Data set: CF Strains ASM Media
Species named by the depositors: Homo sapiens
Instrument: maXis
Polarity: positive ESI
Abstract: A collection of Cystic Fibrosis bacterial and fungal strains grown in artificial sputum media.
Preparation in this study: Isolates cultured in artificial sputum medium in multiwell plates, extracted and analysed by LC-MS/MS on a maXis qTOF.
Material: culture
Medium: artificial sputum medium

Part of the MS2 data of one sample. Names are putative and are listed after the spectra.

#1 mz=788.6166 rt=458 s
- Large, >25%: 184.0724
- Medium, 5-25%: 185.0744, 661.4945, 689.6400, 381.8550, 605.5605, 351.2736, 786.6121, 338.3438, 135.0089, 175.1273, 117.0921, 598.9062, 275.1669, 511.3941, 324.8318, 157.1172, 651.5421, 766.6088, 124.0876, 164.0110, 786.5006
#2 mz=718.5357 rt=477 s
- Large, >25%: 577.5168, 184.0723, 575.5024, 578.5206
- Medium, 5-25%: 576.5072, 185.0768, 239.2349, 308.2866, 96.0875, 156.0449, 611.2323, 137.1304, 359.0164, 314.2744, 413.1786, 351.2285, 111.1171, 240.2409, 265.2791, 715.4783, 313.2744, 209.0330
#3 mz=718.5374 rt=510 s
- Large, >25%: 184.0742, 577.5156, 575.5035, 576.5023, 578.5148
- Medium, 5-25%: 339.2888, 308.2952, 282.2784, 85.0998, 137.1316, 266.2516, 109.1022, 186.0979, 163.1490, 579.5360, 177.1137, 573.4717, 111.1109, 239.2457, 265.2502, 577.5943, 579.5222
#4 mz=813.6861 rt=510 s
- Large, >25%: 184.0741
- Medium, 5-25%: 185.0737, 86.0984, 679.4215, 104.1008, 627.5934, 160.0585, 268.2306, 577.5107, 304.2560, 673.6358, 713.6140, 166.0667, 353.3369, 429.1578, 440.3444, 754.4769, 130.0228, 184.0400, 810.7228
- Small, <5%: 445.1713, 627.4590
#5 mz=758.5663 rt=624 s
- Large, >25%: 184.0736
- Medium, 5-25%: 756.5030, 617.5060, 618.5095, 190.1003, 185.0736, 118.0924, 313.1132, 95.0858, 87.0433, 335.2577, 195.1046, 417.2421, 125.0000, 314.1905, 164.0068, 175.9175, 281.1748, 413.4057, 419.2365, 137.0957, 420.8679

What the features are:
1 (788.6166): Lipid: PC 36:1 (C44H86NO8P, [M+H]+).
Assigned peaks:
  117.0921 = C6H13O2+
  164.0110 = C4H7NO4P+
  184.0724 = C5H15NO4P+
  338.3438 = C22H44NO+
  511.3941 = C30H56O4P+
  605.5605 = C36H78O4P+
2 (718.5357): Ion formula C39H77NO8P+; adduct and structure open. Class: Glycerophospholipids.
Assigned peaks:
  111.1171 = C8H15+
  156.0449 = C10H6NO+
  184.0723 = C5H15NO4P+
  313.2744 = C19H37O3+
  351.2285 = C17H36O5P+
  575.5024 = C37H67O4+
  577.5168 = C37H69O4+
3 (718.5374): Ion formula C39H77NO8P+; adduct and structure open. Class: Glycerophospholipids.
Assigned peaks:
  109.1022 = C8H13+
  137.1316 = C10H17+
  163.1490 = C12H19+
  282.2784 = C18H36NO+
  308.2952 = C20H38NO+
  339.2888 = C21H39O3+
  575.5035 = C37H67O4+
  577.5156 = C37H69O4+
  578.5148 = C36H68NO4+
  579.5360 = C37H71O4+
4 (813.6861): Level 3: SM 42:2;O2 | C47H93N2O6P | [M+H]+.
Assigned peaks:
  184.0400 = C11H6NO2+
  184.0741 = C5H15NO4P+
5 (758.5663): Lipid: PC 34:2 (C42H80NO8P, [M+H]+).
Assigned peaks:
  87.0433 = C4H7O2+
  95.0858 = C7H11+
  125.0000 = C2H6O4P+
  137.0957 = C9H13O+
  184.0736 = C5H15NO4P+
  281.1748 = C16H25O4+
  335.2577 = C21H35O3+
  417.2421 = C21H38O6P+
  617.5060 = C39H70O3P+
  618.5095 = C38H68NO5+
